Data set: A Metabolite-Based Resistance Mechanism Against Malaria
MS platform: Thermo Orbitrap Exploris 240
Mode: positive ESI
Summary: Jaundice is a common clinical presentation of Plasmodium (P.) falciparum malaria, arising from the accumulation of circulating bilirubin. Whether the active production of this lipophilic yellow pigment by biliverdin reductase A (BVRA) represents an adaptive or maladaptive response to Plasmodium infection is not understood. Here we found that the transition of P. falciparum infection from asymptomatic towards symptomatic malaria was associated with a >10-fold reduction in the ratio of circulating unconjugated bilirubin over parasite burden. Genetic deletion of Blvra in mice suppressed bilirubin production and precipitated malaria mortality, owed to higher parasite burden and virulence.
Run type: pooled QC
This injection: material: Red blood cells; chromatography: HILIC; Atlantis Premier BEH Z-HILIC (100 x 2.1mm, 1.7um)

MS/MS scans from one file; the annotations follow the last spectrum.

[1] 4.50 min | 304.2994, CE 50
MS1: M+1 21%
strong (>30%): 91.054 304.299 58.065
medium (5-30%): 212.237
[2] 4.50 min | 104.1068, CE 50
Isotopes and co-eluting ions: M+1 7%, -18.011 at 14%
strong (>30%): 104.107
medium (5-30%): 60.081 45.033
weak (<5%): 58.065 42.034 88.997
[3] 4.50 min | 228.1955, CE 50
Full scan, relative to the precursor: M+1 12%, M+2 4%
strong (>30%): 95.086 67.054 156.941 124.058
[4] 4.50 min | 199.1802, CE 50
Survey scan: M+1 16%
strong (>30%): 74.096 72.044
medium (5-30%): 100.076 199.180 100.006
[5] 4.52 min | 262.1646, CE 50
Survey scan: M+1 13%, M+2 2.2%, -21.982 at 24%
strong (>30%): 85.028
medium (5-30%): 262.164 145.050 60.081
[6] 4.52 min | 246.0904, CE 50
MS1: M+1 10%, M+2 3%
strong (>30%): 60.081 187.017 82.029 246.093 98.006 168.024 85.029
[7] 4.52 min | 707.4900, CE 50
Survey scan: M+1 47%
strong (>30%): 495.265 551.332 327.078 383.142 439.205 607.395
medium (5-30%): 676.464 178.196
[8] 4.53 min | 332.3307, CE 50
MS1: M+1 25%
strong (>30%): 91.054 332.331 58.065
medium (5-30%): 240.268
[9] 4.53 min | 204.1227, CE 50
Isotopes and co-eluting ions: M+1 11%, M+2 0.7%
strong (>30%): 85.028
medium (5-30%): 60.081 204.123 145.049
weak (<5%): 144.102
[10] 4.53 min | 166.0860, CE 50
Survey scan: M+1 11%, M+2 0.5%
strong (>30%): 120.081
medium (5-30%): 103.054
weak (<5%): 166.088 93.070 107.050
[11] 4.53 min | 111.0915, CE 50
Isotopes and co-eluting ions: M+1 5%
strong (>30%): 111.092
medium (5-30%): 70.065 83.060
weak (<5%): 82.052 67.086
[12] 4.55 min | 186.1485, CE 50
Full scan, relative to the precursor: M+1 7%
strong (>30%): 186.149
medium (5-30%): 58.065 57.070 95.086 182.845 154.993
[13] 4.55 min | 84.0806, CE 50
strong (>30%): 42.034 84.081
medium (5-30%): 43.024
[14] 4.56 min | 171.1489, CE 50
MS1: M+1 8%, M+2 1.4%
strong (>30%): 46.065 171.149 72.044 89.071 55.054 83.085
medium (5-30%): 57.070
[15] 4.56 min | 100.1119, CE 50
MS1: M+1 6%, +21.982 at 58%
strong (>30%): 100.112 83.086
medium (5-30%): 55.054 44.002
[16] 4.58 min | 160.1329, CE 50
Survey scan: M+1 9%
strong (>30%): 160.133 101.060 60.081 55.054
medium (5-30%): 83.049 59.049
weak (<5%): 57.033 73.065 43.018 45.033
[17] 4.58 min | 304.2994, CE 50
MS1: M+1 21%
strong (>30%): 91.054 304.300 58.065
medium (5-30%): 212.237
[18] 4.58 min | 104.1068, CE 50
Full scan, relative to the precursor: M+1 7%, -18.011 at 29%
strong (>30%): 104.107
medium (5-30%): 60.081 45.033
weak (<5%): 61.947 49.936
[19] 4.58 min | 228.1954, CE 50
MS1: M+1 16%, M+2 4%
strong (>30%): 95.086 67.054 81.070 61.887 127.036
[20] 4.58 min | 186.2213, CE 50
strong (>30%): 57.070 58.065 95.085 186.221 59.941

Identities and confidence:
1 (304.2994): Ion formula C21H38N+; adduct and structure open. Class: Benzene and substituted derivatives.
Assigned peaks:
  m/z 58.065 C3H8N+
  m/z 91.054 C7H7+
  m/z 212.237 C14H30N+ (loss of C7H8)
  m/z 304.299 precursor
2 (104.1068): Ion formula C5H14NO+; adduct and structure open.
Assigned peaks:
  m/z 42.034 C2H4N+ (loss of C3H10O)
  m/z 45.033 C2H5O+ (loss of C3H9N)
  m/z 58.065 C3H8N+ (loss of C2H6O)
  m/z 60.081 C3H10N+ (loss of C2H4O)
  m/z 104.107 precursor
3 (228.1955): Ion formula C13H26NO2+; adduct and structure open.
Assigned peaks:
  m/z 67.054 C5H7+ (loss of C8H19NO2)
  m/z 95.086 C7H11+ (loss of C6H15NO2)
4 (199.1802): C11H23N2O+; most likely C11H22N2O as [M+H]+. No structure assigned.
Structure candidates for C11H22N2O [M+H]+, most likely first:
  0.20 3-cyclohexyl-1,1-diethylurea, CCN(CC)C(=O)NC1CCCCC1
  0.80 other
Assigned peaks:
  m/z 72.044 C3H6NO+ (loss of C8H17N)
  m/z 74.096 C4H12N+ (loss of C7H11NO)
  m/z 100.076 C5H10NO+ (loss of C6H13N)
  m/z 199.180 precursor
5 (262.1646): Ion formula C12H24NO5+; adduct and structure open.
Assigned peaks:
  m/z 60.081 C3H10N+
  m/z 85.028 C4H5O2+ (loss of C8H19NO3)
  m/z 145.050 C6H9O4+ (loss of C6H15NO)
  m/z 262.164 precursor
6 (246.0904): Best ion formula, uncertain: C9H16N3O3S+.
Assigned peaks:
  m/z 60.081 C3H10N+ (loss of C6H6N2O3S)
  m/z 82.029 C4H4NO+ (loss of C5H12N2O2S)
  m/z 85.029 C4H5O2+ (loss of C5H11N3OS)
  m/z 98.006 C4H4NS+ (loss of C5H12N2O3)
  m/z 168.024 C8H8O2S+•
  m/z 187.017 C6H7N2O3S+ (loss of C3H9N)
  m/z 246.093 precursor
7 (707.4900): No confident match or formula.
8 (332.3307): Benzyl-dimethyl-tetradecylammonium, CCCCCCCCCCCCCC[N+](C)(C)Cc1ccccc1 or a close isomer (C23H42N, [M]+).
Structure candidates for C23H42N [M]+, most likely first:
  0.97 Benzyl-dimethyl-tetradecylammonium, CCCCCCCCCCCCCC[N+](C)(C)Cc1ccccc1
  0.03 other
Assigned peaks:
  m/z 58.065 C3H8N+
  m/z 91.054 C7H7+
  m/z 240.268 C16H34N+ (loss of C7H8)
  m/z 332.331 precursor
9 (204.1227): Level 2: Acetylcarnitine | C9H17NO4 | [M+H]+ | CC(=O)OC(CC(=O)[O-])C[N+](C)(C)C In shorthand, CAR 2:0.
Assigned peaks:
  m/z 60.081 C3H10N+ protonated trimethylamine
  m/z 85.028 C4H5O2+ acylcarnitine marker
  m/z 144.102 C7H14NO2+ (loss of C2H4O2)
  m/z 145.049 C6H9O4+ (loss of C3H9N)
  m/z 204.123 precursor
10 (166.0860): Neutral formula C9H11NO2 ([M+H]+); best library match Phenylalanine, SMILES O=C(O)C(N)Cc1ccccc1.
Assigned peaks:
  m/z 93.070 C7H9+ (loss of C2H3NO2)
  m/z 103.054 C8H7+ (loss of CH5NO2)
  m/z 107.050 C7H7O+ (loss of C2H5NO)
  m/z 120.081 C8H10N+ (loss of CH2O2)
  m/z 166.088 precursor
11 (111.0915): Ion formula C6H11N2+; adduct and structure open.
Assigned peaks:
  m/z 70.065 C4H8N+ (loss of C2H3N)
  m/z 83.060 C4H7N2+ (loss of C2H4)
  m/z 111.092 precursor
12 (186.1485): Ion formula C10H20NO2+; adduct and structure open.
Assigned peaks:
  m/z 57.070 C4H9+ (loss of C6H11NO2)
  m/z 58.065 C3H8N+ (loss of C7H12O2)
  m/z 95.086 C7H11+ (loss of C3H9NO2)
  m/z 186.149 precursor
13 (84.0806): Ion formula C5H10N+; adduct and structure open. May be an in-source fragment.
Assigned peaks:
  m/z 42.034 C2H4N+ (loss of C3H6)
  m/z 84.081 precursor
14 (171.1489): C9H18N2O, seen as [M+H]+; assigned to 3-Cyclohexyl-1,1-dimethylurea, CN(C)C(=O)NC1CCCCC1. Class: Organic carbonic acids and derivatives.
Structure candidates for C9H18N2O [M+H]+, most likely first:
  0.92 3-Cyclohexyl-1,1-dimethylurea, CN(C)C(=O)NC1CCCCC1
  0.08 other
Assigned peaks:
  m/z 46.065 C2H8N+ (loss of C7H11NO)
  m/z 55.054 C4H7+ (loss of C5H12N2O)
  m/z 57.070 C4H9+ (loss of C5H10N2O)
  m/z 72.044 C3H6NO+ (loss of C6H13N)
  m/z 83.085 C6H11+ (loss of C3H8N2O)
  m/z 89.071 C3H9N2O+ (loss of C6H10)
  m/z 171.149 precursor
15 (100.1119): Ion formula C6H14N+; adduct and structure open.
Assigned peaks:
  m/z 55.054 C4H7+ (loss of C2H7N)
  m/z 83.086 C6H11+ (loss of NH3)
  m/z 100.112 precursor
16 (160.1329): Ion formula C8H18NO2+; adduct and structure open.
Assigned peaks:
  m/z 43.018 C2H3O+ (loss of C6H15NO)
  m/z 55.054 C4H7+ (loss of C4H11NO2)
  m/z 57.033 C3H5O+ (loss of C5H13NO)
  m/z 59.049 C3H7O+ (loss of C5H11NO)
  m/z 60.081 C3H10N+ (loss of C5H8O2)
  m/z 73.065 C4H9O+ (loss of C4H9NO)
  m/z 83.049 C5H7O+ (loss of C3H11NO)
  m/z 101.060 C5H9O2+ (loss of C3H9N)
  m/z 160.133 precursor
17 (304.2994): Ion formula C21H38N+; adduct and structure open. Class: Benzene and substituted derivatives.
Assigned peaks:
  m/z 58.065 C3H8N+
  m/z 91.054 C7H7+
  m/z 212.237 C14H30N+ (loss of C7H8)
  m/z 304.300 precursor
18 (104.1068): Ion formula C5H14NO+; adduct and structure open.
Assigned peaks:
  m/z 45.033 C2H5O+ (loss of C3H9N)
  m/z 60.081 C3H10N+ (loss of C2H4O)
  m/z 104.107 precursor
19 (228.1954): Ion formula C13H26NO2+; adduct and structure open.
Assigned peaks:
  m/z 67.054 C5H7+ (loss of C8H19NO2)
  m/z 81.070 C6H9+ (loss of C7H17NO2)
  m/z 95.086 C7H11+ (loss of C6H15NO2)
20 (186.2213): Ion formula C12H28N+; adduct and structure open.
Assigned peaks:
  m/z 57.070 C4H9+ (loss of C8H19N)
  m/z 58.065 C3H8N+ (loss of C9H20)
  m/z 186.221 precursor
